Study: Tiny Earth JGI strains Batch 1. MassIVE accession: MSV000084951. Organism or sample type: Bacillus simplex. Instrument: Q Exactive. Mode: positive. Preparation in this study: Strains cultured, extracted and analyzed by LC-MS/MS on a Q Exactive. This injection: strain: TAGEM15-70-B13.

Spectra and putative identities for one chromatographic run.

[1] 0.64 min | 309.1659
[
{84.082, 999} "C5H10N+"
{225.124, 927} "C11H17N2O3+ (loss of CH8O4)"
{128.071, 802} "C6H10NO2+ (loss of C6H15NO5)"
{273.145, 616} "C12H21N2O5+ (loss of 2 H2O)"
{309.167, 578} "C12H25N2O7+ (precursor)"
{291.156, 406} "C12H23N2O6+ (loss of H2O)"
{130.087, 393} "C6H12NO2+ (*CCCCC(N)C(=O)O)"
{147.113, 176} "C6H15N2O2+ (*NCCCCC(N)C(=O)O)"
{81.034, 129} "C5H5O+"
{110.061, 123} "C6H8NO+ (loss of C6H17NO6)"
{212.129, 98} "C11H18NO3+ (loss of CH7NO4)"
{128.954, 95}
{255.135, 94} "C12H19N2O4+ (loss of 3 H2O)"
{111.045, 93} "C6H7O2+ (loss of C6H18N2O5)"
{86.097, 92} "C5H12N+"
{82.066, 50} "C5H8N+"
{208.097, 47}
{96.045, 44} "C5H6NO+"
{228.124, 36}
{256.119, 36} "C12H18NO5+ (loss of 2 H2O + NH3)"
{237.125, 26} "C12H17N2O3+ (loss of H8O4)"
{274.131, 25}
{230.140, 25}
{212.783, 24}
{218.990, 24}
{288.246, 24}
{156.061, 23}
{111.014, 23}
]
Level 2: fructosyl-lysine | C12H24N2O7 | [M+H]+ | NC(CCCCNCC(=O)C(O)C(O)C(O)CO)C(=O)O. (Organic acids and derivatives > Carboxylic acids and derivatives)

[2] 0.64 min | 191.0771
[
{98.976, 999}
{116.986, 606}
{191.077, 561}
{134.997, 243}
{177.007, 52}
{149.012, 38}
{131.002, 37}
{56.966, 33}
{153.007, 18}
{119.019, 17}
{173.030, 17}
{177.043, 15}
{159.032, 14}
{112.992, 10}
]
No confident match or formula.

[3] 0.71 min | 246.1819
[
{102.092, 999} "C5H12NO+ (loss of C6H12N2O2)"
{146.118, 463} "C7H16NO2+ (loss of C4H8N2O)"
{106.087, 322} "C4H12NO2+ (loss of C7H12N2O)"
{70.066, 291} "C4H8N+ (loss of C7H16N2O3)"
{73.029, 233} "C3H5O2+ (loss of C8H19N3O)"
{62.061, 212} "C2H8NO+ (loss of C9H16N2O2)"
{84.081, 131} "C5H10N+ (loss of C6H14N2O3)"
{246.181, 118} "C11H24N3O3+ (precursor)"
{123.117, 99} "C9H15+ (loss of C2H9N3O3)"
{71.069, 95}
{85.065, 66} "C5H9O+ (loss of C6H15N3O2)"
{129.091, 61} "C7H13O2+ (loss of C4H11N3O)"
{129.103, 47} "C6H13N2O+ (loss of C5H11NO2)"
{86.097, 40} "C5H12N+ (loss of C6H12N2O3)"
{147.113, 38}
{103.076, 38}
{120.081, 34}
{59.050, 28}
{72.082, 25}
{218.138, 25}
{81.071, 23}
{130.087, 22}
{182.101, 22}
{228.124, 21}
{229.155, 21}
{85.085, 18}
{190.144, 18}
{128.107, 18}
]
C11H24N3O3+; most likely C11H23N3O3 as [M+H]+. No structure assigned. Class: Carboxylic acids and derivatives.

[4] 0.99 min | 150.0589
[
{104.053, 999} "C4H10NS+ (loss of CH2O2)"
{56.050, 732} "C3H6N+ (loss of C2H6O2S)"
{133.032, 638} "C5H9O2S+ (loss of NH3)"
{61.012, 276} "C2H5S+ (loss of C3H7NO2)"
{102.056, 240} "C4H8NO2+ (loss of CH4S)"
{150.059, 122} "C5H12NO2S+ (precursor)"
{87.027, 83} "C4H7S+ (loss of CH5NO2)"
{99.979, 60}
{74.061, 55} "C3H8NO+ (loss of C2H4OS)"
{117.990, 39}
{98.976, 35}
{74.024, 33} "C2H4NO2+ (loss of C3H8S)"
{84.045, 21} "C4H6NO+ (loss of CH6OS)"
{116.986, 20}
{85.029, 17} "C4H5O2+ (loss of CH7NS)"
{105.037, 15} "C4H9OS+ (loss of CH3NO)"
{136.000, 12}
]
Putatively Methionine (C5H11NO2S, [M+H]+): CSCCC(N)C(=O)O. Compound class: Organic acids and derivatives > Carboxylic acids and derivatives.

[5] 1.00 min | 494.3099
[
{156.077, 999} "C6H10N3O2+"
{129.103, 750} "C6H13N2O+"
{70.066, 581} "C4H8N+"
{494.309, 550} "C23H40N7O5+ (precursor)"
{110.072, 424} "C5H8N3+"
{183.150, 331} "C10H19N2O+"
{84.082, 144} "C5H10N+"
{284.172, 129} "C12H22N5O3+"
{86.097, 98} "C5H12N+"
{211.145, 95} "C11H19N2O2+"
{247.109, 93} "C13H15N2O3+"
{339.240, 80} "C17H31N4O3+ (loss of C6H9N3O2)"
{221.784, 77}
{129.051, 76}
{463.393, 75}
{311.048, 75}
{358.145, 74}
{167.959, 72}
{72.974, 63}
{58.941, 57}
]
C23H40N7O5+; most likely C23H39N7O5 as [M+H]+. No structure assigned.

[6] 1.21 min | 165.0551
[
{123.045, 999} "C7H7O2+ (loss of C2H2O)"
{132.959, 431}
{119.050, 402} "C8H7O+ (loss of CH2O2)"
{104.964, 369}
{150.969, 347}
{95.050, 260} "C6H7O+ (loss of C3H2O2)"
{147.044, 242} "C9H7O2+ (loss of H2O)"
{146.974, 127}
{133.035, 115}
{122.974, 83}
{119.019, 67}
{165.055, 63} "C9H9O3+ (precursor)"
{91.055, 46} "C7H7+ (loss of C2H2O3)"
{137.060, 44} "C8H9O2+ (loss of CO)"
{90.948, 44}
{120.081, 36}
{109.065, 34}
{72.938, 30}
{151.046, 29}
{121.065, 23}
{103.055, 23}
{101.009, 21}
{70.959, 21}
{139.019, 18}
{121.008, 17}
{115.025, 15}
{108.959, 10}
]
Ion formula C9H9O3+; adduct and structure open.

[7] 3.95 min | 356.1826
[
{70.066, 999} "C4H8N+"
{356.183, 410} "C16H26N3O6+ (precursor)"
{183.114, 358} "C9H15N2O2+ (loss of C7H11NO4)"
{239.103, 341} "C11H15N2O4+ (loss of C5H11NO2)"
{259.130, 226} "C11H19N2O5+ (loss of C5H7NO)"
{130.087, 210} "C6H12NO2+"
{211.109, 69} "C10H15N2O3+ (loss of C6H11NO3)"
{114.056, 58} "C5H8NO2+"
{91.058, 41}
{241.119, 39}
{73.048, 37}
{102.056, 37}
{84.082, 36}
{77.934, 35}
{308.749, 34}
{195.114, 34}
{206.780, 33}
{71.941, 32}
{88.112, 28}
{55.974, 27}
]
C16H26N3O6+; most likely C16H25N3O6 as [M+H]+. No structure assigned.

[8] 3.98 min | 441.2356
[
{169.134, 999} "C9H17N2O+"
{70.066, 839} "C4H8N+"
{227.103, 609} "C10H15N2O4+"
{197.129, 596} "C10H17N2O2+"
{326.172, 509} "C15H24N3O5+ (loss of C5H9NO2)"
{441.235, 244} "C20H33N4O7+ (precursor)"
{116.071, 235} "C5H10NO2+"
{245.114, 70} "C10H17N2O5+ (loss of C10H16N2O2)"
{72.082, 55} "C4H10N+"
{209.093, 49} "C10H13N2O3+"
{229.118, 41} "C10H17N2O4+"
{85.111, 36}
{136.062, 35}
{108.958, 33}
{86.874, 32}
{72.943, 32}
]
C20H33N4O7+; most likely C20H32N4O7 as [M+H]+. No structure assigned. Class: Polypeptides.
Ranked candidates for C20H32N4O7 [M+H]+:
CC(C)C(NC(=O)C1CCCN1)C(=O)NC(CCC(=O)O)C(=O)N1CCCC1C(=O)O (in silico) (0.22)
other (0.78)

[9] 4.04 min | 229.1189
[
{181.098, 999} "C9H13N2O2+ (loss of CH4O2)"
{116.071, 703} "C5H10NO2+ (loss of C5H7NO2)"
{86.097, 412} "C5H12N+ (loss of C5H5NO4)"
{70.066, 135} "C4H8N+ (loss of C6H9NO4)"
{125.071, 130} "C6H9N2O+ (loss of C4H8O3)"
{183.113, 125} "C9H15N2O2+ (loss of CH2O2)"
{72.082, 101} "C4H10N+ (loss of C6H7NO4)"
{84.045, 83} "C4H6NO+ (loss of C6H11NO3)"
{118.087, 73} "C5H12NO2+ (loss of C5H5NO2)"
{153.103, 60} "C8H13N2O+ (loss of C2H4O3)"
{172.993, 58}
{212.112, 24}
{153.066, 13}
{130.982, 13}
{154.982, 12}
{155.118, 11}
{187.009, 11}
{196.993, 10}
{141.103, 10}
]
C10H17N2O4+; most likely C10H16N2O4 as [M+H]+. No structure assigned.

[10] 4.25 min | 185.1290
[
{70.066, 999} "C4H8N+ (loss of C5H9NO2)"
{84.082, 610} "C5H10N+ (loss of C4H7NO2)"
{86.097, 583} "C5H12N+ (loss of C4H5NO2)"
{143.003, 551}
{102.969, 385}
{185.129, 274} "C9H17N2O2+ (precursor)"
{120.979, 260}
{98.097, 250} "C6H12N+ (loss of C3H5NO2)"
{167.155, 204}
{98.976, 185}
{116.987, 153}
{138.990, 143}
{142.087, 131} "C7H12NO2+ (loss of C2H5N)"
{69.071, 124} "C5H9+ (loss of C4H8N2O2)"
{85.066, 104} "C5H9O+ (loss of C4H8N2O)"
{112.112, 96} "C7H14N+ (loss of C2H3NO2)"
{159.113, 91} "C7H15N2O2+ (loss of C2H2)"
{157.134, 83} "C8H17N2O+ (loss of CO)"
{140.107, 82} "C8H14NO+ (loss of CH3NO)"
{100.113, 73} "C6H14N+ (loss of C3H3NO2)"
{67.055, 50} "C5H7+ (loss of C4H10N2O2)"
{128.987, 50}
{106.966, 46}
{134.959, 46}
{85.085, 40}
{141.103, 36}
{72.082, 36}
{130.086, 35}
]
Ion formula C9H17N2O2+; adduct and structure open.

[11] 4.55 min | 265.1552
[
{120.081, 999} "C8H10N+ (loss of C6H11NO3)"
{102.092, 190}
{72.082, 97} "C4H10N+ (loss of C10H11NO3)"
{265.155, 69} "C14H21N2O3+ (precursor)"
{146.118, 64}
{123.117, 58}
{62.061, 38}
{116.071, 33}
{84.082, 30}
{118.087, 29} "C5H12NO2+ (loss of C9H9NO)"
{219.150, 28} "C13H19N2O+ (loss of CH2O2)"
{81.071, 28}
{117.075, 21}
{248.140, 20}
{121.085, 19}
{70.066, 18}
]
C14H20N2O3, [M+H]+: Phenylalanylvaline or an isomer (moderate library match). CC(C)C(NC(=O)C(N)Cc1ccccc1)C(=O)O. Belongs to Organic acids and derivatives > Carboxylic acids and derivatives.

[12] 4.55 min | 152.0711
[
{135.045, 999} "C8H7O2+ (loss of NH3)"
{107.050, 893} "C7H7O+ (loss of CH3NO)"
{95.050, 275} "C6H7O+ (loss of C2H3NO)"
{152.071, 247} "C8H10NO2+ (precursor)"
{79.055, 63} "C6H7+ (loss of C2H3NO2)"
]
Ion formula C8H10NO2+; adduct and structure open.

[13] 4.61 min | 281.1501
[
{84.082, 999} "C5H10N+ (loss of C9H11NO4)"
{130.087, 497} "C6H12NO2+ (loss of C8H9NO2)"
{147.113, 425} "C6H15N2O2+ (loss of C8H6O2)"
{218.118, 199} "C13H16NO2+ (loss of CH5NO2)"
{281.150, 173} "C14H21N2O4+ (precursor)"
{107.050, 122} "C7H7O+ (loss of C7H14N2O3)"
{129.103, 50} "C6H13N2O+ (loss of C8H8O3)"
{70.066, 41}
{263.140, 38} "C14H19N2O3+ (loss of H2O)"
{120.081, 31}
{86.097, 11}
]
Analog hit: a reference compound | NCCCCC(NC(=O)Cc1ccccc1)C(=O)O | [M+H]+ | delta +15.9949 | +O. So [M+H]+ of C14H20N2O4. Suggests an extra oxygen (hydroxylated or oxidized form). The link is tentative.

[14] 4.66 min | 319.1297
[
{319.129, 999} "C16H19N2O5+ (precursor)"
{211.087, 811} "C13H11N2O+ (loss of C3H8O4)"
{301.119, 295} "C16H17N2O4+ (loss of H2O)"
{98.976, 202}
{241.098, 189} "C14H13N2O2+ (loss of C2H6O3)"
{247.087, 127} "C16H11N2O+ (loss of H8O4)"
{287.092, 121}
{70.066, 108} "C4H8N+"
{265.098, 79} "C16H13N2O2+ (loss of 3 H2O)"
{305.103, 77}
{182.084, 67}
{116.986, 45}
{84.082, 41} "C5H10N+"
{129.103, 37} "C6H13N2O+ (loss of C10H6O4)"
{110.072, 35}
{195.092, 28}
{86.097, 27}
{120.081, 25}
{137.968, 23}
{95.061, 23}
{202.047, 21}
{245.082, 20}
{89.984, 20}
{203.082, 19}
{281.803, 18}
{65.989, 18}
{107.078, 18}
{69.070, 17}
]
C16H19N2O5+; most likely C16H18N2O5 as [M+H]+. No structure assigned.
Ranked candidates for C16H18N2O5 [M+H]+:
1-(1H-benzo[f]benzimidazol-2-yl)pentane-1,2,3,4,5-pentol, OCC(O)C(O)C(O)C(O)c1nc2cc3ccccc3cc2[nH]1 (0.09)
1-(9H-pyrido[3,4-b]indol-1-yl)pentane-1,2,3,4,5-pentol, OCC(O)C(O)C(O)C(O)c1nccc2c1[nH]c1ccccc12 (in silico) (0.05)
OCc1cc2c([nH]c3ccccc32)c(C(O)C(O)C(O)CO)n1 (0.04)
1-(1H-perimidin-2-yl)pentane-1,2,3,4,5-pentol, OCC(O)C(O)C(O)C(O)C1=Nc2cccc3cccc(c23)N1 (0.03)
other (0.79)

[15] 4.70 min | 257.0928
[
{257.093, 999} "C14H13N2O3+ (precursor)"
{221.072, 701} "C14H9N2O+ (loss of 2 H2O)"
{229.155, 105}
{193.077, 97} "C13H9N2+ (loss of CH2O2 + H2O)"
{121.065, 87} "C8H9O+ (loss of C6H4N2O2)"
{239.082, 70} "C14H11N2O2+ (loss of H2O)"
{229.098, 36} "C13H13N2O2+ (loss of CO)"
{100.076, 34}
{70.066, 31} "C4H8N+ (loss of C10H5NO3)"
{86.097, 25}
{137.108, 22}
{84.081, 20}
{215.059, 18}
{211.088, 15}
{86.026, 15}
{55.903, 12}
]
C14H13N2O3+; most likely C14H12N2O3 as [M+H]+. No structure assigned.

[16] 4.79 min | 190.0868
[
{130.066, 999} "C9H8N+ (loss of C2H4O2)"
{190.087, 676} "C11H12NO2+ (precursor)"
{158.060, 480} "C10H8NO+ (loss of CH4O)"
{130.963, 43}
{148.974, 36}
{116.986, 35}
{98.976, 30}
{116.972, 14}
{162.055, 10}
{129.983, 10}
]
C11H12NO2+; most likely C11H11NO2 as [M+H]+. No structure assigned.

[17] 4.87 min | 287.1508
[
{287.151, 999} "C15H19N4O2+ (precursor)"
{139.098, 169} "C6H11N4+ (loss of C9H8O2)"
{122.072, 132} "C6H8N3+ (loss of C9H11NO2)"
{81.045, 77} "C4H5N2+"
{241.145, 32} "C14H17N4+ (loss of CH2O2)"
{70.066, 28} "C4H8N+"
{165.077, 28} "C7H9N4O+ (loss of C8H10O)"
{142.123, 15}
{84.081, 14} "C5H10N+"
{86.097, 13} "C5H12N+"
{136.076, 12} "C8H10NO+ (loss of C7H9N3O)"
{123.080, 9}
{273.079, 9}
{149.082, 8} "C7H9N4+ (loss of C8H10O2)"
{191.952, 7}
{256.745, 7}
{273.062, 7}
{134.097, 7} "C9H12N+ (loss of C6H7N3O2)"
{255.030, 7}
{116.020, 7}
{59.040, 6}
]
C15H19N4O2+; most likely C15H18N4O2 as [M+H]+. No structure assigned.
Ranked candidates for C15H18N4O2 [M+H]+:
Cc1ncc(CNC(=O)C(O)Cc2ccccc2)c(N)n1 (in silico) (0.23)
other (0.77)

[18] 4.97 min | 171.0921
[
{171.092, 999} "C11H11N2+ (precursor)"
{144.081, 295} "C10H10N+ (loss of HCN)"
{154.066, 140} "C11H8N+ (loss of NH3)"
{156.069, 59} "C10H8N2+•"
{89.072, 54}
{86.097, 51}
{72.045, 37}
{126.092, 34}
{69.071, 28}
{102.969, 28}
{157.018, 27}
{72.082, 20}
{120.979, 20}
{98.097, 20}
{97.065, 19}
{143.119, 17}
{169.077, 17}
{114.092, 17}
{83.086, 13}
{138.989, 9}
{128.987, 7}
{106.966, 6}
{75.056, 6}
]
Ion formula C11H11N2+; adduct and structure open.

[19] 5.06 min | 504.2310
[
{133.061, 999} "C4H9N2O3+"
{244.094, 819} "C9H14N3O5+"
{243.134, 654} "C11H19N2O4+"
{129.066, 417} "C5H9N2O2+"
{70.066, 367} "C4H8N+"
{244.130, 289} "C10H18N3O4+"
{373.137, 262} "C14H21N4O8+ (loss of C6H13NO2)"
{84.045, 257} "C4H6NO+"
{132.102, 244} "C6H14NO2+"
{86.097, 126} "C5H12N+"
{198.088, 112} "C8H12N3O3+"
{197.129, 109} "C10H17N2O2+"
{261.145, 92} "C11H21N2O5+"
{147.077, 90} "C5H11N2O3+"
{70.029, 87} "C3H4NO+"
{310.105, 87} "C13H16N3O6+ (loss of C7H18N2O4)"
{226.083, 80} "C9H12N3O4+"
{486.041, 60}
{426.879, 56}
{175.904, 56}
{105.945, 55}
{84.082, 52} "C5H10N+"
{63.090, 42}
]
C20H34N5O10+; most likely C20H33N5O10 as [M+H]+. No structure assigned.

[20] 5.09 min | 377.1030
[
{317.082, 999} "C20H13O4+ (loss of C2H4O2)"
{359.092, 578} "C22H15O5+ (loss of H2O)"
{335.092, 421} "C20H15O5+ (loss of C2H2O)"
{377.103, 104} "C22H17O6+ (precursor)"
{299.071, 94} "C20H11O3+ (loss of C2H6O3)"
{98.976, 78}
{335.055, 72}
{70.066, 66}
{155.012, 42}
{116.986, 29}
{110.072, 13}
{86.097, 12}
{72.082, 11}
]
Ion formula C22H17O6+; adduct and structure open.

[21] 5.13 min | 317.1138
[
{317.114, 999} "C16H17N2O5+ (precursor)"
{211.087, 508} "C13H11N2O+ (loss of C3H6O4)"
{299.103, 359} "C16H15N2O4+ (loss of H2O)"
{239.082, 167} "C14H11N2O2+ (loss of C2H6O3)"
{70.066, 166} "C4H8N+"
{197.071, 160} "C12H9N2O+ (loss of C4H8O4)"
{257.093, 126} "C14H13N2O3+ (loss of C2H4O2)"
{72.082, 80} "C4H10N+"
{102.092, 67}
{86.097, 67}
{142.086, 67} "C7H12NO2+ (loss of C9H5NO3)"
{102.055, 55} "C4H8NO2+"
{148.060, 52} "C5H10NO4+ (loss of C11H7NO)"
{241.098, 50} "C14H13N2O2+ (loss of C2H4O3)"
{84.081, 45} "C5H10N+"
{123.117, 40}
{254.228, 37}
{51.046, 30}
{57.944, 29}
]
C16H17N2O5+; most likely C16H16N2O5 as [M+H]+. No structure assigned.

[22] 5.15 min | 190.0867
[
{130.066, 999} "C9H8N+ (loss of C2H4O2)"
{190.087, 742} "C11H12NO2+ (precursor)"
{158.060, 469} "C10H8NO+ (loss of CH4O)"
{130.963, 17}
{98.976, 13}
{148.974, 13}
]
C11H12NO2+; most likely C11H11NO2 as [M+H]+. No structure assigned.
